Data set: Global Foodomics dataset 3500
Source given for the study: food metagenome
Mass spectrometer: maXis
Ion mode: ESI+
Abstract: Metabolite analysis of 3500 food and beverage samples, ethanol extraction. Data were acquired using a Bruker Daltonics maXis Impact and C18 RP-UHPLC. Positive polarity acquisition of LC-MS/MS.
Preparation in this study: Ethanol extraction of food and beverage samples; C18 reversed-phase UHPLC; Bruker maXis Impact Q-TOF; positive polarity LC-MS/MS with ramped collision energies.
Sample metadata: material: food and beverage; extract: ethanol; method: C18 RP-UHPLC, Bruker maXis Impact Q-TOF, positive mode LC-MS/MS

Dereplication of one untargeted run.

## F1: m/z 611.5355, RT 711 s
70.067	92;
115.087	868 "C5H11N2O+";
116.071	289 "C5H10NO2+";
116.091	124;
121.100	41;
133.097	190 "C5H13N2O2+";
159.076	50;
219.208	62;
237.221	194;
254.249	65;
305.297	41;
333.292	242 "C21H37N2O+";
334.296	65;
351.301	645 "C21H39N2O2+";
352.289	375;
353.292	116;
357.312	117 "C20H41N2O3+";
369.312	746 "C21H41N2O3+";
370.309	178;
387.322	228;
592.592	39;
593.530	92;
609.528	59;
611.533	1000
Assignment: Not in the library, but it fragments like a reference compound (CCCCCCCCCCCCCCC(=O)OC(CCCCCCC)CCCCCCC(=O)NC(CCCN)C(=O)O) offset by +14.0157 = +CH2. 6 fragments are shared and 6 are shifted. That gives C36H70N2O5 ([M+H]+). The scaffold is a hypothesis.

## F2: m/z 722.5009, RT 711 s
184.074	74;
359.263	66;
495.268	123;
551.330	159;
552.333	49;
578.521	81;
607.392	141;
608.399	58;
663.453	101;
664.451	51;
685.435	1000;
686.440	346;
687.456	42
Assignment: Not annotated.

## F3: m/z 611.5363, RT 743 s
70.066	70 "C4H8N+";
115.087	1000 "C5H11N2O+";
116.072	204 "C5H10NO2+";
133.098	104 "C5H13N2O2+";
141.067	42 "C6H9N2O2+";
159.077	75 "C6H11N2O3+";
237.222	133 "C16H29O+";
333.290	165;
351.302	583 "C21H39N2O2+";
352.286	301 "C21H38NO3+";
353.284	85;
357.314	148 "C20H41N2O3+";
369.312	498 "C21H41N2O3+";
370.312	171;
387.324	154 "C21H43N2O4+";
593.523	76;
611.535	647
Assignment: C36H71N2O5+; most likely C36H70N2O5 as [M+H]+. No structure assigned. Likely class: Carboxylic acids and derivatives. (p = 0.98).
Possible structures for C36H70N2O5 [M+H]+ (probability): 8% CCCCCCCCCCCCCC(CC(=O)NC(CCCN)C(=O)O)OC(=O)CCCCCCCCCCCC(C)C (in silico); 3% CCCCCCCCCCCCCCC(=O)OC(CCCCCCCCCCCCC)CC(=O)NC(CCCN)C(=O)O (in silico); 3% CC(C)CCCCCCCCCCCC(=O)OC(CCCCCCCCCCC(C)C)CC(=O)NC(CCCN)C(=O)O (in silico); 86% something else

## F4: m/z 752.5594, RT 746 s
184.073	1000;
294.318	52 "C20H40N+";
307.304	61;
361.274	312 "C23H37O3+";
362.279	66;
363.274	41;
389.305	50 "C25H41O3+";
392.284	55;
611.541	65 "C41H71O3+"
Assignment: The ion is C43H79NO7P+. (p = 0.98)

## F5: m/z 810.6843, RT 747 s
184.073	46;
252.268	92;
264.270	1000 "C18H34N+";
265.272	188;
282.280	128 "C18H36NO+";
612.610	98 "C42H78NO+";
613.612	46;
630.619	245 "C42H80NO2+";
631.622	103;
792.669	177;
793.675	99
Assignment: HexCer 18:1;O2/24:1, C48H91NO8, [M+H]+; hexosylceramide by its class-specific fragments.

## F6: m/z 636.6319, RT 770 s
236.239	46 "C16H30N+";
238.251	102;
250.254	1000 "C17H32N+";
251.256	201;
264.269	327 "C18H34N+";
265.275	47;
268.264	204 "C17H34NO+";
269.267	52;
282.278	75;
618.623	133 "C41H80NO2+ loss of H2O";
619.626	44
Assignment: C41H82NO3+; most likely C41H81NO3 as [M+H]+. No structure assigned. Likely class: Sphingolipids. (p = 0.99)

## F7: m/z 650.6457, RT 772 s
264.269	357 "C18H34N+";
265.266	49;
282.281	859 "C18H36NO+";
283.273	91;
300.291	251 "C18H38NO2+";
301.291	54;
368.389	319 "C24H50NO+";
369.390	64;
614.618	61;
632.536	43;
632.636	1000 "C42H82NO2+ loss of H2O";
633.636	502;
634.633	185;
650.640	130 "C42H84NO3+ precursor"
Assignment: Fragments are those of a ceramide. Mass fits Cer 18:1;O2/24:0, C42H83NO3, as [M+H]+. Double-bond positions are not determined.

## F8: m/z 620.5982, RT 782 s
224.236	102;
236.238	1000 "C16H30N+";
237.242	170;
252.268	65;
254.248	174 "C16H32NO+";
264.269	682 "C18H34N+";
265.272	125;
282.280	129 "C18H36NO+";
540.009	58;
602.588	152 "C40H76NO2+ loss of H2O";
603.590	59
Assignment: [M+H]+ of Cer 40:2;O2, C40H77NO3 (rule-based lipid annotation).

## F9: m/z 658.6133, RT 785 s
81.071	96 "C6H9+";
95.087	110;
109.101	46 "C8H13+";
119.086	83 "C9H11+";
121.101	58 "C9H13+";
123.118	45 "C9H15+";
131.086	119 "C10H11+";
133.101	66 "C10H13+";
135.116	41;
145.102	155 "C11H13+";
147.117	70 "C11H15+";
159.118	120 "C12H15+";
173.132	95;
179.181	156 "C13H23+";
184.074	53;
187.150	53 "C14H19+";
229.194	62;
231.210	113;
245.228	59 "C18H29+";
257.226	659 "C19H29+";
258.230	150;
262.255	52 "C18H32N+";
274.254	1000 "C19H32N+";
275.252	279;
276.242	48;
292.265	349 "C19H34NO+";
293.267	110;
349.346	104;
366.373	208 "C24H48NO+";
367.382	67;
462.432	132 "C30H56NO2+";
463.437	53;
622.590	77;
623.596	58;
640.603	276 "C43H78NO2+ loss of H2O";
641.609	130
Assignment: C43H80NO3+; most likely C43H79NO3 as [M+H]+. No structure assigned. (p = 0.96)

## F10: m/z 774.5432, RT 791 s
119.086	44 "C9H11+";
131.086	42 "C10H11+";
184.074	722;
292.297	50;
305.285	51 "C21H37O+";
385.274	1000;
386.278	284;
387.283	52;
390.277	186 "C20H41NO4P+";
391.280	50;
631.564	42;
633.524	107;
634.524	57 "C42H68NO3+"
Assignment: The ion is C45H77NO7P+. Likely class: Glycerophospholipids. (p = 1.00)
